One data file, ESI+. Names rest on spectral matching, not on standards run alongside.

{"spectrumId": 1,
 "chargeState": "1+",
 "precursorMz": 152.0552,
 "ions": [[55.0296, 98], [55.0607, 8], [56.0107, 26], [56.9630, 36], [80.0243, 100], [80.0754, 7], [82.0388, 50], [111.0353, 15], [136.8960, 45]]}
Ion formula C5H6N5O+; adduct and structure open. Retention 2.6 min.
Peak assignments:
  55.0296 C2H3N2+ loss of C3H3N3O
  80.0243 C3H2N3+ loss of C2H4N2O
  82.0388 C3H4N3+ loss of C2H2N2O

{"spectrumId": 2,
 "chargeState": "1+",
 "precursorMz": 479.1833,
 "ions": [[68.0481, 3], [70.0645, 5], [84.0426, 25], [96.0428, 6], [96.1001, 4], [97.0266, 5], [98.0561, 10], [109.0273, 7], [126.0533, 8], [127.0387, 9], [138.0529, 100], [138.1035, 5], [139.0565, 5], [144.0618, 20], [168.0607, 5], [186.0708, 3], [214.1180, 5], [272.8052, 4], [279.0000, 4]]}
Ion formula C19H31N2O12+; adduct and structure open. Retention 2.9 min.
Peak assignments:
  70.0645 C4H8N+
  96.0428 C5H6NO+
  97.0266 C5H5O2+
  109.0273 C6H5O2+
  126.0533 C6H8NO2+
  127.0387 C6H7O3+
  138.0529 C7H8NO2+

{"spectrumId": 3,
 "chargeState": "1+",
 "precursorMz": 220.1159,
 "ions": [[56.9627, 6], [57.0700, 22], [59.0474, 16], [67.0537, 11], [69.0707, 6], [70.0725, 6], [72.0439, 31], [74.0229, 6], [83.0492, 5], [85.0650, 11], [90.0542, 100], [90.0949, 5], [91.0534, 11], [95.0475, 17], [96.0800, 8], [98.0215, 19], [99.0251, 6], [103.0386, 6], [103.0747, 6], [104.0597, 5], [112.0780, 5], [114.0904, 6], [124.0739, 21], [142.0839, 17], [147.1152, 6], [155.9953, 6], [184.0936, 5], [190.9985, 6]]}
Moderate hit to pantothenic acid, CC(C)(CO)C(O)C(=O)NCCC(=O)O; C9H17NO5 as [M+H]+. The formula is firmer than the structure. Class: Organic oxygen compounds > Organooxygen compounds. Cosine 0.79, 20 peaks. Retention 3.2 min.
Peak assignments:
  57.0700 C4H9+
  67.0537 C5H7+
  72.0439 C3H6NO+
  74.0229 C2H4NO2+
  83.0492 C5H7O+
  85.0650 C5H9O+
  90.0542 C3H8NO2+
  95.0475 C6H7O+
  96.0800 C6H10N+
  103.0747 C5H11O2+
  124.0739 C7H10NO+ loss of C2H8O4

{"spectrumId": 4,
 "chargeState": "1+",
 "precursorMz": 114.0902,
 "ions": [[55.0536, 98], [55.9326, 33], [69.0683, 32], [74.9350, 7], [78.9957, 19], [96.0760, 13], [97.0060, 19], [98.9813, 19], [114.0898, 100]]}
Ion formula C6H12NO+; adduct and structure open. Retention 6.7 min.
Peak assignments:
  55.0536 C4H7+ loss of C2H5NO
  69.0683 C5H9+ loss of CH3NO
  114.0898 precursor

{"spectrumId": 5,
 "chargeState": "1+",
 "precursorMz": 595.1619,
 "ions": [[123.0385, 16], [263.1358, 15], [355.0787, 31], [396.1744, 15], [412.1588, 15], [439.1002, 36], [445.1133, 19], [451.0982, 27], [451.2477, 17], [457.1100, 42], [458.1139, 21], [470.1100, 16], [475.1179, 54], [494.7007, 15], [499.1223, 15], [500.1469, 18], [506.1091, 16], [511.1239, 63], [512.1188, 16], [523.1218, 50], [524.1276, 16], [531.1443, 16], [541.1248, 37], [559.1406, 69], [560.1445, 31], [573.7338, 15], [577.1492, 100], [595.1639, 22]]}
Ion formula C27H31O15+; adduct and structure open. Retention 21.2 min.
Peak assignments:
  355.0787 C19H15O7+
  445.1133 C15H25O15+
  451.0982 C24H19O9+
  457.1100 C23H21O10+
  458.1139 C23H22O10+•
  475.1179 C23H23O11+
  499.1223 C25H23O11+ loss of C2H8O4
  500.1469 C22H28O13+•
  523.1218 C27H23O11+ loss of H8O4
  531.1443 C26H27O12+ loss of CH2O2 + H2O
  559.1406 C27H27O13+ loss of 2 H2O
  577.1492 C27H29O14+ loss of H2O
  595.1639 precursor

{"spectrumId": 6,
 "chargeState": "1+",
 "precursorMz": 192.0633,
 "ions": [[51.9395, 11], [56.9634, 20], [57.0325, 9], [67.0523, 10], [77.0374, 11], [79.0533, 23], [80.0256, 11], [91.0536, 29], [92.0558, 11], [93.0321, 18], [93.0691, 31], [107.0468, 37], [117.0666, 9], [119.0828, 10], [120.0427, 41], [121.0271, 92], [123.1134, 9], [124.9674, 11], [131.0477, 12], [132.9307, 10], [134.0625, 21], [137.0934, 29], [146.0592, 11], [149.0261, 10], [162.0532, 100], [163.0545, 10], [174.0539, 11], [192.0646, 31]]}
Ion C10H10NO3+, likely [M+H]+ of C10H9NO3; structure open. Retention 23.9 min.
Peak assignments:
  57.0325 C3H5O+
  77.0374 C6H5+
  79.0533 C6H7+
  80.0256 C5H4O+•
  91.0536 C7H7+
  93.0321 C6H5O+ loss of C4H5NO2
  93.0691 C7H9+ loss of C3HNO3
  120.0427 C7H6NO+ loss of C3H4O2
  121.0271 C7H5O2+ loss of C3H5NO
  131.0477 C9H7O+ loss of CH3NO2
  146.0592 C9H8NO+ loss of CH2O2
  162.0532 C9H8NO2+ loss of CH2O
  174.0539 C10H8NO2+ loss of H2O
  192.0646 precursor
Candidates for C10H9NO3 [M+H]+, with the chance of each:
  2-[5-(hydroxymethyl)-1,3-oxazol-2-yl]phenol, OCc1cnc(-c2ccccc2O)o1: 0.15
  4-[5-(hydroxymethyl)-1,3-oxazol-2-yl]phenol, OCc1cnc(-c2ccc(O)cc2)o1: 0.06
  3-[5-(hydroxymethyl)-1,3-oxazol-2-yl]phenol, OCc1cnc(-c2cccc(O)c2)o1: 0.03
  something else: 0.76

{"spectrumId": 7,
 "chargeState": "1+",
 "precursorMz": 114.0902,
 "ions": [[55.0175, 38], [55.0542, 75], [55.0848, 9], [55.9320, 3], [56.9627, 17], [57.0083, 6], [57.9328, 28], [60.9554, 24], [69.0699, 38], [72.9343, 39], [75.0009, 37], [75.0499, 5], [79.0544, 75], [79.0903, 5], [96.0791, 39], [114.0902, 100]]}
Ion formula C6H12NO+; adduct and structure open. Retention 24.3 min.
Peak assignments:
  55.0175 C3H3O+ loss of C3H9N
  55.0542 C4H7+ loss of C2H5NO
  69.0699 C5H9+ loss of CH3NO
  79.0544 C6H7+ loss of H2O + NH3
  96.0791 C6H10N+ loss of H2O
  114.0902 precursor
Candidates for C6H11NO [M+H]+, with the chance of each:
  Caprolactam, OC1=NCCCCC1: 0.12
  something else: 0.88

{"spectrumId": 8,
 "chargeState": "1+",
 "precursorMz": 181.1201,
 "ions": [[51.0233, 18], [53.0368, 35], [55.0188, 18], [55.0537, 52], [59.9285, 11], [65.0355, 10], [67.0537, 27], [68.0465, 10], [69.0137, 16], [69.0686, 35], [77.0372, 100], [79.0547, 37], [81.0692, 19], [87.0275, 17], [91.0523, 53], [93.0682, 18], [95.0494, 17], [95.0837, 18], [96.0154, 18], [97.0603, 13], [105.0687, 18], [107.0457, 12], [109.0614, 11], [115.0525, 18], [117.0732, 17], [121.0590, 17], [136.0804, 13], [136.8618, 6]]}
Ion C11H17O2+, likely [M+H]+ of C11H16O2; structure open. Retention 25.7 min.
Peak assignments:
  51.0233 C4H3+
  55.0537 C4H7+
  67.0537 C5H7+
  69.0686 C5H9+
  77.0372 C6H5+
  81.0692 C6H9+
  93.0682 C7H9+ loss of C4H8O2
  95.0494 C6H7O+ loss of C5H10O
  95.0837 C7H11+ loss of C4H6O2
  105.0687 C8H9+ loss of C3H8O2
  115.0525 C9H7+ loss of C2H10O2
Candidates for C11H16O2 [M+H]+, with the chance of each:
  Dihydroactinidiolide, CC1(C)CCCC2(C)OC(=O)C=C12: 0.16
  4-(4-methylpent-3-enyl)-2,3-dihydropyran-6-one, CC(C)=CCCC1=CC(=O)OCC1: 0.06
  something else: 0.78

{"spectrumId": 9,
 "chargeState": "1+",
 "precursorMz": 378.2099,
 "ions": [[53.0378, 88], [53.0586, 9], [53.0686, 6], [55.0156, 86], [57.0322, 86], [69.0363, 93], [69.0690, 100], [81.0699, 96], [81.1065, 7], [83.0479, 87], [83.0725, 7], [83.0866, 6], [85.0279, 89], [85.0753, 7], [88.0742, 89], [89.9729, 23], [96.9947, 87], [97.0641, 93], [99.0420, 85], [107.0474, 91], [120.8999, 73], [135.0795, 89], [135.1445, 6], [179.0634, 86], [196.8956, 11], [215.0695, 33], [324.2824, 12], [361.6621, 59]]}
Ion formula C17H32NO8+; adduct and structure open. Retention 28.1 min.
Peak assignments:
  53.0378 C4H5+
  57.0322 C3H5O+
  69.0690 C5H9+
  81.0699 C6H9+
  83.0479 C5H7O+
  85.0279 C4H5O2+
  97.0641 C6H9O+
  107.0474 C7H7O+
  135.0795 C9H11O+

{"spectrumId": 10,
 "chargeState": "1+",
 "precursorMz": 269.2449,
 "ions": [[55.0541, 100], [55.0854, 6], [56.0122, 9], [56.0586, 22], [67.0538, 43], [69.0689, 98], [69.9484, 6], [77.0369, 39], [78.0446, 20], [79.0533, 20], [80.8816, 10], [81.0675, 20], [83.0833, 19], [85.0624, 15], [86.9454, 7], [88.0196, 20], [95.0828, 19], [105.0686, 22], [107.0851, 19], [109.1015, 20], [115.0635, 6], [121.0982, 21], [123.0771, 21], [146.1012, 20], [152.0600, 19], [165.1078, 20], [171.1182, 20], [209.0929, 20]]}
Ion formula C17H33O2+; adduct and structure open. Retention 31.2 min.
Peak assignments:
  55.0541 C4H7+
  67.0538 C5H7+
  69.0689 C5H9+
  77.0369 C6H5+
  79.0533 C6H7+
  105.0686 C8H9+
  107.0851 C8H11+

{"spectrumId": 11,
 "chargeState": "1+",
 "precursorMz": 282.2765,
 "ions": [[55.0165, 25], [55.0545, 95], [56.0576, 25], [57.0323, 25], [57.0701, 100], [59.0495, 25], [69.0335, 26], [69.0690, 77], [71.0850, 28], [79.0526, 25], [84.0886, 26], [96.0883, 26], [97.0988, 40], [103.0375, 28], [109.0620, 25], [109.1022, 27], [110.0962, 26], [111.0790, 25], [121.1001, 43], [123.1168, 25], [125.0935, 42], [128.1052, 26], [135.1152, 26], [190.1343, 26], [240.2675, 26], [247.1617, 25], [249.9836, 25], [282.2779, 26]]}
Ion C18H36NO+, likely [M+H]+ of C18H35NO; structure open. Retention 36.7 min.
Peak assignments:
  55.0165 C3H3O+
  55.0545 C4H7+
  57.0323 C3H5O+
  57.0701 C4H9+
  59.0495 C3H7O+
  69.0335 C4H5O+
  69.0690 C5H9+
  71.0850 C5H11+
  79.0526 C6H7+
  110.0962 C7H12N+
  111.0790 C7H11O+
  121.1001 C9H13+
  123.1168 C9H15+
  128.1052 C7H14NO+
  135.1152 C10H15+
  240.2675 C16H34N+ loss of C2H2O
  282.2779 precursor

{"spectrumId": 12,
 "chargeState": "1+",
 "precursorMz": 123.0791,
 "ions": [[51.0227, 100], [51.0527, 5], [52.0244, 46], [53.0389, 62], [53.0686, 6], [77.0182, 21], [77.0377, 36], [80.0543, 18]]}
Ion C8H11O+, likely [M+H]+ of C8H10O; structure open. Retention 38.7 min.
Peak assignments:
  51.0227 C4H3+ loss of C4H8O
  53.0389 C4H5+ loss of C4H6O
  77.0377 C6H5+ loss of C2H6O
Candidates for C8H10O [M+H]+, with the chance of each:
  2-Phenylethanol, OCCc1ccccc1: 0.11
  3,4-Xylenol, Cc1ccc(O)cc1C: 0.09
  2,6-Xylenol, Cc1cccc(C)c1O: 0.05
  2,3-dimethylphenol, Cc1cccc(O)c1C: 0.04
  something else: 0.71

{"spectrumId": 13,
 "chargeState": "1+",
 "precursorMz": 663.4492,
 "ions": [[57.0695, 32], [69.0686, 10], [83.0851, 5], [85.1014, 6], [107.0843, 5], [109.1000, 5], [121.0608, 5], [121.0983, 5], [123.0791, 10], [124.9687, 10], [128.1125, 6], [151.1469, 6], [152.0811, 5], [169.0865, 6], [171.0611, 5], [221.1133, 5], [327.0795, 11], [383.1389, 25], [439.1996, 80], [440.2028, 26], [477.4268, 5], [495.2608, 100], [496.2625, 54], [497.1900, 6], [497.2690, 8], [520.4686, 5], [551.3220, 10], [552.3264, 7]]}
Ion C42H64O4P+, likely [M+H]+ of C42H63O4P; structure open. Retention 39.6 min.
Peak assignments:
  57.0695 C4H9+
  69.0686 C5H9+
  83.0851 C6H11+
  85.1014 C6H13+
  107.0843 C8H11+
  109.1000 C8H13+
  123.0791 C8H11O+
  151.1469 C11H19+
  383.1389 C22H24O4P+
  439.1996 C26H32O4P+
  495.2608 C30H40O4P+
  551.3220 C34H48O4P+
Candidates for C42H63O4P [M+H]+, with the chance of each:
  Tris(2,4-di-tert-butylphenyl)phosphate, CC(C)(C)c1ccc(OP(=O)(Oc2ccc(C(C)(C)C)cc2C(C)(C)C)Oc2ccc(C(C)(C)C)cc2C(C)(C)C)c(C(C)(C)C)c1: 0.30
  tris(3,5-ditert-butylphenyl) phosphate, CC(C)(C)c1cc(OP(=O)(Oc2cc(C(C)(C)C)cc(C(C)(C)C)c2)Oc2cc(C(C)(C)C)cc(C(C)(C)C)c2)cc(C(C)(C)C)c1: 0.10
  tris(3,4-ditert-butylphenyl) phosphate, CC(C)(C)c1ccc(OP(=O)(Oc2ccc(C(C)(C)C)c(C(C)(C)C)c2)Oc2ccc(C(C)(C)C)c(C(C)(C)C)c2)cc1C(C)(C)C: 0.08
  tris(2,6-ditert-butylphenyl) phosphate, CC(C)(C)c1cccc(C(C)(C)C)c1OP(=O)(Oc1c(C(C)(C)C)cccc1C(C)(C)C)Oc1c(C(C)(C)C)cccc1C(C)(C)C: 0.05
  tris(2,5-ditert-butylphenyl) phosphate, CC(C)(C)c1ccc(C(C)(C)C)c(OP(=O)(Oc2cc(C(C)(C)C)ccc2C(C)(C)C)Oc2cc(C(C)(C)C)ccc2C(C)(C)C)c1: 0.05
  something else: 0.42

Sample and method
Organism: Brachypodium distachyon and Pseudomonas fluorescens
Instrument: 6520 Quadrupole Time-of-Flight LC/MS
Study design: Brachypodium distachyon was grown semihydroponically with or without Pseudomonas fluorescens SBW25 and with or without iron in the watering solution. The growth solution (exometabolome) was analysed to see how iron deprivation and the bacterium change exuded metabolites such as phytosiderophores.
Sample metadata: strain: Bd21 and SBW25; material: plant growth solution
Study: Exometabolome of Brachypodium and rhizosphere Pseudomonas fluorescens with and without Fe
